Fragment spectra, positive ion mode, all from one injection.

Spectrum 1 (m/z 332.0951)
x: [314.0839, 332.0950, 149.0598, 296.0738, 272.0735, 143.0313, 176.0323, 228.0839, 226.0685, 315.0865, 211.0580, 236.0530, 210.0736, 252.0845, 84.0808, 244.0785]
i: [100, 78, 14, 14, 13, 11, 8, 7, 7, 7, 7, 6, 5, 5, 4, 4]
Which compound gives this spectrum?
Tentative: N-acetylneuraminate (C11H19NO9, [M+Na]+), CC(=O)NC1C(O)CC(O)(C(=O)O)OC1C(O)C(O)CO, or a close isomer. It comes off at 19 s.
Fragment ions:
332.0950 C11H19NNaO9+ (precursor)
314.0839 C11H17NNaO8+ loss of H2O
272.0735 C9H15NNaO7+ loss of C2H4O2
252.0845 C10H15NNaO5+ loss of CH4O4
244.0785 C8H15NNaO6+ loss of C3H4O3
228.0839 C8H15NNaO5+ loss of C3H4O4
226.0685 C8H13NNaO5+ loss of C3H6O4
211.0580 C8H12NaO5+ loss of C3H7NO4
210.0736 C8H13NNaO4+ loss of C3H6O5
143.0313 C4H8NaO4+ loss of C7H11NO5

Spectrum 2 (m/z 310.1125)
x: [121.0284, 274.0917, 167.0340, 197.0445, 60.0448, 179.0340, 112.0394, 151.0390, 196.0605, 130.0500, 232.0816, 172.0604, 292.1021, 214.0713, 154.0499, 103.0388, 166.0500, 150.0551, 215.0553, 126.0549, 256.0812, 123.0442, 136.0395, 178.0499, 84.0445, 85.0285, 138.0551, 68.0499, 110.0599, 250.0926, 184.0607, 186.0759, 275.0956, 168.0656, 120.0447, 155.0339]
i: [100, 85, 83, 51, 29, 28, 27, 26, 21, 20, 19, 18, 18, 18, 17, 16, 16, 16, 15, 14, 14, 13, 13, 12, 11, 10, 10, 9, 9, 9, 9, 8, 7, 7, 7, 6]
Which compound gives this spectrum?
[M+H]+, C11H19NO9, C(C)(=O)NC1C(O)CC(O)(C(=O)O)OC1C(O)C(O)CO, N-acetylneuraminate [level 2] Alternative with the same formula: Aceneuramic acid (CC(=O)NC(C(O)CC(=O)C(=O)O)C(O)C(O)C(O)CO). It comes off at 19 s.
Fragment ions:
292.1021 C11H18NO8+ loss of H2O
274.0917 C11H16NO7+ loss of 2 H2O
256.0812 C11H14NO6+ loss of 3 H2O
250.0926 C9H16NO7+ loss of C2H4O2
232.0816 C9H14NO6+ loss of C2H6O3
215.0553 C9H11O6+ loss of C2H9NO3
214.0713 C9H12NO5+ loss of C2H8O4
197.0445 C9H9O5+ loss of C2H11NO4
196.0605 C9H10NO4+ loss of C2H10O5
186.0759 C8H12NO4+ loss of C3H8O5
184.0607 C8H10NO4+ loss of C3H10O5
179.0340 C9H7O4+ loss of C2H13NO5
178.0499 C9H8NO3+ loss of C2H12O6
172.0604 C7H10NO4+ loss of C4H10O5
168.0656 C8H10NO3+ loss of C3H10O6
167.0340 C8H7O4+ loss of C3H13NO5
166.0500 C8H8NO3+ loss of C3H12O6
155.0339 C7H7O4+ loss of C4H13NO5
154.0499 C7H8NO3+ loss of C4H12O6
151.0390 C8H7O3+ loss of C3H13NO6
150.0551 C8H8NO2+ loss of C3H12O7
138.0551 C7H8NO2+ loss of C4H12O7
136.0395 C7H6NO2+ loss of C4H14O7
130.0500 C5H8NO3+ loss of C6H12O6
126.0549 C6H8NO2+ loss of C5H12O7
123.0442 C7H7O2+ loss of C4H13NO7
121.0284 C7H5O2+ loss of C4H15NO7
120.0447 C7H6NO+ loss of C4H14O8
112.0394 C5H6NO2+ loss of C6H14O7
110.0599 C6H8NO+
103.0388 C4H7O3+
85.0285 C4H5O2+
84.0445 C4H6NO+
68.0499 C4H6N+
60.0448 C2H6NO+

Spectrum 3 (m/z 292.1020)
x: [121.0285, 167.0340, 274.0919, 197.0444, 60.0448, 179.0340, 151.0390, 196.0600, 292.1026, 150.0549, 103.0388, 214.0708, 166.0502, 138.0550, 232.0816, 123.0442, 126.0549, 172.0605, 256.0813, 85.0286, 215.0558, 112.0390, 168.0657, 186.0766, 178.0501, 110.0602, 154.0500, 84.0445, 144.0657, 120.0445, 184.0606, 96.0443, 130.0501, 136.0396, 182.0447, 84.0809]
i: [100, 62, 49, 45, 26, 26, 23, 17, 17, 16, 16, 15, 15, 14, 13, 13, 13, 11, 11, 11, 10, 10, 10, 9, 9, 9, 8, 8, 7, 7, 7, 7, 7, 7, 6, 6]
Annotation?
The ion is C11H18NO8+. Co-elutes with scan 2, which gives this ion as a fragment: possibly formed in the source. It comes off at 20 s.
Fragment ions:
292.1026 C11H18NO8+ (precursor)
274.0919 C11H16NO7+ loss of H2O
256.0813 C11H14NO6+ loss of 2 H2O
232.0816 C9H14NO6+ loss of C2H4O2
215.0558 C9H11O6+ loss of C2H7NO2
214.0708 C9H12NO5+ loss of C2H6O3
197.0444 C9H9O5+ loss of C2H9NO3
196.0600 C9H10NO4+ loss of C2H8O4
186.0766 C8H12NO4+ loss of C3H6O4
184.0606 C8H10NO4+ loss of C3H8O4
182.0447 C8H8NO4+ loss of C3H10O4
179.0340 C9H7O4+ loss of C2H11NO4
178.0501 C9H8NO3+ loss of C2H10O5
172.0605 C7H10NO4+ loss of C4H8O4
168.0657 C8H10NO3+ loss of C3H8O5
167.0340 C8H7O4+ loss of C3H11NO4
166.0502 C8H8NO3+ loss of C3H10O5
154.0500 C7H8NO3+ loss of C4H10O5
151.0390 C8H7O3+ loss of C3H11NO5
150.0549 C8H8NO2+ loss of C3H10O6
144.0657 C6H10NO3+ loss of C5H8O5
138.0550 C7H8NO2+ loss of C4H10O6
136.0396 C7H6NO2+ loss of C4H12O6
130.0501 C5H8NO3+ loss of C6H10O5
126.0549 C6H8NO2+ loss of C5H10O6
123.0442 C7H7O2+ loss of C4H11NO6
121.0285 C7H5O2+ loss of C4H13NO6
120.0445 C7H6NO+ loss of C4H12O7
112.0390 C5H6NO2+ loss of C6H12O6
110.0602 C6H8NO+ loss of C5H10O7
103.0388 C4H7O3+ loss of C7H11NO5
96.0443 C5H6NO+ loss of C6H12O7
85.0286 C4H5O2+
84.0809 C5H10N+
84.0445 C4H6NO+
60.0448 C2H6NO+

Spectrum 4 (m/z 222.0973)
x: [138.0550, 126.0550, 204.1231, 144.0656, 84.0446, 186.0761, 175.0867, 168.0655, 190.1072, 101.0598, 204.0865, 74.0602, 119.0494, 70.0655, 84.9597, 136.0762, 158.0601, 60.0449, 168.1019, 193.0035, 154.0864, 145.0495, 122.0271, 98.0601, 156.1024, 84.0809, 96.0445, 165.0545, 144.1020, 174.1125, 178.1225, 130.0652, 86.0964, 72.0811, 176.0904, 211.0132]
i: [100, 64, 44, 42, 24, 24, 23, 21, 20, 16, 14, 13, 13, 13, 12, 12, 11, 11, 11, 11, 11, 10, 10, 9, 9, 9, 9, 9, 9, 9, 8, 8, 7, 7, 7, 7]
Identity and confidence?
C8H16NO6+; most likely C8H15NO6 as [M+H]+. No structure assigned. It comes off at 21 s.
Ranked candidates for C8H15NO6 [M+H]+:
N-Acetyl-D-Mannosamine, CC(=O)NC(C=O)C(O)C(O)C(O)CO, p=30%
N-acetylglucosamine, CC(=O)NC1C(O)OC(CO)C(O)C1O, p=14%
CC(=O)NC1C(O)C(O)OC(CO)C1O, p=5%
not listed, p=51%
Fragment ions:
204.0865 C8H14NO5+ loss of H2O
186.0761 C8H12NO4+ loss of 2 H2O
168.0655 C8H10NO3+ loss of 3 H2O
145.0495 C6H9O4+ loss of C2H7NO2
144.1020 C7H14NO2+ loss of CH2O4
144.0656 C6H10NO3+ loss of C2H6O3
138.0550 C7H8NO2+ loss of CH8O4
126.0550 C6H8NO2+ loss of C2H8O4
101.0598 C5H9O2+ loss of C3H7NO4
98.0601 C5H8NO+ loss of C3H8O5
96.0445 C5H6NO+ loss of C3H10O5
86.0964 C5H12N+ loss of C3H4O6
84.0809 C5H10N+ loss of C3H6O6
84.0446 C4H6NO+ loss of C4H10O5
74.0602 C3H8NO+ loss of C5H8O5
72.0811 C4H10N+ loss of C4H6O6
70.0655 C4H8N+ loss of C4H8O6
60.0449 C2H6NO+ loss of C6H10O5

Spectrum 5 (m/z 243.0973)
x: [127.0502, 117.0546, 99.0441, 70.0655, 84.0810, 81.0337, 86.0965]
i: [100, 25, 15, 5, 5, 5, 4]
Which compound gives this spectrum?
Neutral formula C10H14N2O5 ([M+H]+); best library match Thymidine, SMILES Cc1cn(C2CC(O)C(CO)O2)c(=O)nc1O. It comes off at 29 s.
Fragment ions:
127.0502 C5H7N2O2+ (*n1cc(C)c(O)nc1=O)
117.0546 C5H9O3+ (*C1CC(O)C(CO)O1)
99.0441 C5H7O2+ loss of C5H8N2O3
81.0337 C5H5O+ loss of C5H10N2O4

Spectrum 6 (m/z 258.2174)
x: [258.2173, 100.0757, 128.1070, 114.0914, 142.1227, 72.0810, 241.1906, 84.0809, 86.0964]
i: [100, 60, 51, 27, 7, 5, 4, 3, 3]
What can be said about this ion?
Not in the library, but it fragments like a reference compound (CCCC(=O)NCCCCNCCCN) offset by +42.0106 = +C2H2O. 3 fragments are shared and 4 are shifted. Likely C13H27N3O2, observed as [M+H]+. The link is tentative. It comes off at 32 s.
Fragment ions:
258.2173 C13H28N3O2+ (precursor)
241.1906 C13H25N2O2+ loss of NH3
142.1227 C8H16NO+ loss of C5H12N2O
128.1070 C7H14NO+ loss of C6H14N2O
114.0914 C6H12NO+ loss of C7H16N2O
100.0757 C5H10NO+ loss of C8H18N2O
84.0809 C5H10N+ loss of C8H18N2O2
72.0810 C4H10N+ loss of C9H18N2O2

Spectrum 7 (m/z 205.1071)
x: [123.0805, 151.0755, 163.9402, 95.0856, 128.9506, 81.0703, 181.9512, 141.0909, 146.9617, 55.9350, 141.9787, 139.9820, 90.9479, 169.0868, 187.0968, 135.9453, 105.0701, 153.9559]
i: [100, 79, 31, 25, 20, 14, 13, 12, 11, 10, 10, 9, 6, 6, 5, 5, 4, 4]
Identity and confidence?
C9H17O5+; most likely C9H16O5 as [M+H]+. No structure assigned. It comes off at 125 s.
Ranked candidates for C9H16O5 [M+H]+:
4-hydroxynonanedioic acid, O=C(O)CCCCC(O)CCC(=O)O, p=7%
3-hydroxynonanedioic acid, O=C(O)CCCCCC(O)CC(=O)O (in silico), p=4%
not listed, p=89%
Fragment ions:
187.0968 C9H15O4+ loss of H2O
169.0868 C9H13O3+ loss of 2 H2O
151.0755 C9H11O2+ loss of 3 H2O
141.0909 C8H13O2+ loss of CH2O2 + H2O
123.0805 C8H11O+ loss of CH6O4
105.0701 C8H9+ loss of CH8O5
95.0856 C7H11+ loss of C2H6O5
81.0703 C6H9+ loss of C3H8O5

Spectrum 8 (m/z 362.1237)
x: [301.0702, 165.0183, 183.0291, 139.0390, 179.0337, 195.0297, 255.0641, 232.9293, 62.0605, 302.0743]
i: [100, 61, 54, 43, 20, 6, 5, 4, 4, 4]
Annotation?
Tentative composition C18H20NO7+. It comes off at 134 s.
Fragment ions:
301.0702 C16H13O6+ loss of C2H7NO
255.0641 C15H11O4+ loss of C3H9NO3
195.0297 C9H7O5+ loss of C9H13NO2
183.0291 C8H7O5+ loss of C10H13NO2
179.0337 C9H7O4+ loss of C9H13NO3
165.0183 C8H5O4+ loss of C10H15NO3
139.0390 C7H7O3+
62.0605 C2H8NO+

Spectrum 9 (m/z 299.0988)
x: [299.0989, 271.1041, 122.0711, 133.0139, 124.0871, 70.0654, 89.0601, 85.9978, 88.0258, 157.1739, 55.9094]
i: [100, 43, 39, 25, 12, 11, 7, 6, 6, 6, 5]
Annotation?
Ion C11H15N4O6+; neutral C11H14N4O6, RDBE 7; structure open. It comes off at 137 s.
Fragment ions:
299.0989 C11H15N4O6+ (precursor)
271.1041 C10H15N4O5+ loss of CO
124.0871 C6H10N3+ loss of C5H5NO6
122.0711 C6H8N3+ loss of C5H7NO6
89.0601 C4H9O2+
70.0654 C4H8N+

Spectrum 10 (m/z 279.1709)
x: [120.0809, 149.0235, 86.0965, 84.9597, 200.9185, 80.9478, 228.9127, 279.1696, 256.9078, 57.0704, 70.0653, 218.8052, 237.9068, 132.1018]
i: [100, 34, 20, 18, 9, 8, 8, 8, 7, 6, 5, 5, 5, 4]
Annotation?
C15H23N2O3+; most likely C15H22N2O3 as [M+H]+. No structure assigned. Class: Carboxylic acids and derivatives. It comes off at 147 s.
Fragment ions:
279.1696 C15H23N2O3+ (precursor)
149.0235 C8H5O3+ loss of C7H18N2
132.1018 C6H14NO2+ loss of C9H9NO
120.0809 C8H10N+ loss of C7H13NO3
86.0965 C5H12N+ loss of C10H11NO3
70.0653 C4H8N+
57.0704 C4H9+

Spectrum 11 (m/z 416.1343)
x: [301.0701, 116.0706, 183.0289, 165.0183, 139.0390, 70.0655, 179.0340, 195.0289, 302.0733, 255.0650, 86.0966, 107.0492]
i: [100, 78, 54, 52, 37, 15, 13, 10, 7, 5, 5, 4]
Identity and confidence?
C21H22NO8+; most likely C21H21NO8 as [M+H]+. No structure assigned. It comes off at 156 s.
Fragment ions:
301.0701 C16H13O6+ loss of C5H9NO2
255.0650 C15H11O4+ loss of C6H11NO4
195.0289 C9H7O5+
183.0289 C8H7O5+
179.0340 C9H7O4+
165.0183 C8H5O4+
139.0390 C7H7O3+
116.0706 C5H10NO2+
107.0492 C7H7O+
86.0966 C5H12N+
70.0655 C4H8N+

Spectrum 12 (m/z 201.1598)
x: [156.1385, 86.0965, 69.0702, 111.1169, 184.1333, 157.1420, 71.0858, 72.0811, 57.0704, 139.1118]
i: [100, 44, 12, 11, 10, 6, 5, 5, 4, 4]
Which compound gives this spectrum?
C10H21N2O2+; most likely C10H20N2O2 as [M+H]+. No structure assigned. It comes off at 165 s.
Fragment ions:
184.1333 C10H18NO2+ loss of NH3
156.1385 C9H18NO+ loss of CH3NO
139.1118 C9H15O+ loss of CH6N2O
111.1169 C8H15+ loss of C2H6N2O2
86.0965 C5H12N+ loss of C5H9NO2
72.0811 C4H10N+ loss of C6H11NO2
71.0858 C5H11+ loss of C5H10N2O2
69.0702 C5H9+ loss of C5H12N2O2
57.0704 C4H9+ loss of C6H12N2O2

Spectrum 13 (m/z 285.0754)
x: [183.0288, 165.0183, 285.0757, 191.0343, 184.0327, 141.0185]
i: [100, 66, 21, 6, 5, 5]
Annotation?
The ion is C16H13O5+. It comes off at 174 s.
Fragment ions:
285.0757 C16H13O5+ (precursor)
191.0343 C10H7O4+ loss of C6H6O
183.0288 C8H7O5+ loss of C8H6
165.0183 C8H5O4+ loss of C8H8O
141.0185 C6H5O4+ loss of C10H8O

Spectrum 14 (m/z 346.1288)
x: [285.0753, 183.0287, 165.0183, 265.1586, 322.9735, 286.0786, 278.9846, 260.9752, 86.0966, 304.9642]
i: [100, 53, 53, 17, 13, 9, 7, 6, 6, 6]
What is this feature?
The ion is C18H20NO6+. It comes off at 175 s.
Fragment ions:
285.0753 C16H13O5+ loss of C2H7NO
183.0287 C8H7O5+ loss of C10H13NO
165.0183 C8H5O4+ loss of C10H15NO2
86.0966 C5H12N+

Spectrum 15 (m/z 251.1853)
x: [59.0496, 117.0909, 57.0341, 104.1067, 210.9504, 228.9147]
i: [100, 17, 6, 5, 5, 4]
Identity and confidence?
C12H27O5+; most likely C12H26O5 as [M+H]+. No structure assigned. It comes off at 176 s.
Ranked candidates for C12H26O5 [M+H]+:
Tetrapropylene glycol, CC(O)COC(C)COC(C)COC(C)CO, p=54%
CC(O)COCC(C)OC(C)COCC(C)O, p=7%
1-[2-[2-(2-hydroxypropoxy)propoxy]propoxy]propan-2-ol, CC(O)COCC(C)OCC(C)OCC(C)O, p=6%
3-[3-[3-(3-hydroxypropoxy)propoxy]propoxy]propan-1-ol, OCCCOCCCOCCCOCCCO, p=4%
not listed, p=29%
Fragment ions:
117.0909 C6H13O2+ loss of C6H14O3
59.0496 C3H7O+ loss of C9H20O4
57.0341 C3H5O+ loss of C9H22O4

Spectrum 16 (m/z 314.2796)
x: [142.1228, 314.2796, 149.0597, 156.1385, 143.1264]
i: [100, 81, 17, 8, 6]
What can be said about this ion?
Ion C17H36N3O2+; neutral C17H35N3O2, RDBE 2; structure open. It comes off at 182 s.
Fragment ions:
314.2796 C17H36N3O2+ (precursor)
156.1385 C9H18NO+ loss of C8H18N2O
149.0597 C9H9O2+ loss of C8H27N3
142.1228 C8H16NO+ loss of C9H20N2O

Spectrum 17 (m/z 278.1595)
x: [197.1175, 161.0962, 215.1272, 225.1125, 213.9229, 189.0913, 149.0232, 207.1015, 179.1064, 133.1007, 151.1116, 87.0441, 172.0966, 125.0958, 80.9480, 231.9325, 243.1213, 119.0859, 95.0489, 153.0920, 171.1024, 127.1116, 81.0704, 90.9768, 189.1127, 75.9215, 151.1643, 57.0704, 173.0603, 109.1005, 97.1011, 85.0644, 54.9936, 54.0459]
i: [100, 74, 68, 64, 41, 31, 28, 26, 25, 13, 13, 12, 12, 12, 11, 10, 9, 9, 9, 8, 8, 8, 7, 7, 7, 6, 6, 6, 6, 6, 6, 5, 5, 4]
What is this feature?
C12H24NO6+; most likely C12H20O6 as [M+NH4]+. No structure assigned. It comes off at 186 s.
Fragment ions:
225.1125 C12H17O4+ loss of 2 H2O + NH3
215.1272 C11H19O4+ loss of CH5NO2
207.1015 C12H15O3+ loss of H9NO3
197.1175 C11H17O3+ loss of CH7NO3
189.1127 C9H17O4+ loss of C3H7NO2
189.0913 C12H13O2+ loss of H11NO4
179.1064 C11H15O2+ loss of CH9NO4
172.0966 C8H14NO3+ loss of C4H10O3
171.1024 C9H15O3+ loss of C3H9NO3
161.0962 C11H13O+ loss of CH11NO5
153.0920 C9H13O2+ loss of C3H11NO4
151.1116 C10H15O+ loss of C2H9NO5
149.0232 C8H5O3+ loss of C4H19NO3
133.1007 C10H13+ loss of C2H11NO6
127.1116 C8H15O+ loss of C4H9NO5
125.0958 C8H13O+ loss of C4H11NO5
119.0859 C9H11+ loss of C3H13NO6
109.1005 C8H13+ loss of C4H11NO6
97.1011 C7H13+ loss of C5H11NO6
95.0489 C6H7O+ loss of C6H17NO5
87.0441 C4H7O2+ loss of C8H17NO4
85.0644 C5H9O+ loss of C7H15NO5
81.0704 C6H9+ loss of C6H15NO6
57.0704 C4H9+

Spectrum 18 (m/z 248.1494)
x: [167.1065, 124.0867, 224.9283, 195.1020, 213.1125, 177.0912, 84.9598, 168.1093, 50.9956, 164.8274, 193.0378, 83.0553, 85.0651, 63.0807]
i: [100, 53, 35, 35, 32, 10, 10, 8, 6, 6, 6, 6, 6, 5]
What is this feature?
C11H22NO5+; most likely C11H18O5 as [M+NH4]+. No structure assigned. It comes off at 186 s.
Ranked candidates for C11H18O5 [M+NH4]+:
3-oxoundecanedioic acid, O=C(O)CCCCCCCC(=O)CC(=O)O (in silico), p=7%
5-oxoundecanedioic acid, O=C(O)CCCCCC(=O)CCCC(=O)O, p=4%
not listed, p=89%
Fragment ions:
213.1125 C11H17O4+ loss of H2O + NH3
195.1020 C11H15O3+ loss of 2 H2O + NH3
177.0912 C11H13O2+ loss of H9NO3
167.1065 C10H15O2+ loss of CH7NO3
85.0651 C5H9O+ loss of C6H13NO4

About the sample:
Species: Mus musculus
Mass spectrometer: Q Exactive
Preparation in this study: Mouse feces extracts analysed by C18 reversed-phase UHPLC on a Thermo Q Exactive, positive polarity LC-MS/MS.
Sample: genotype: Fpr1 knockout; medium: high-fat diet; material: feces
Dataset: SEED - Fpr1
Tags: Type 2 Diabetes, High Fat Diet, Metabolomics, Fpr1
Accession: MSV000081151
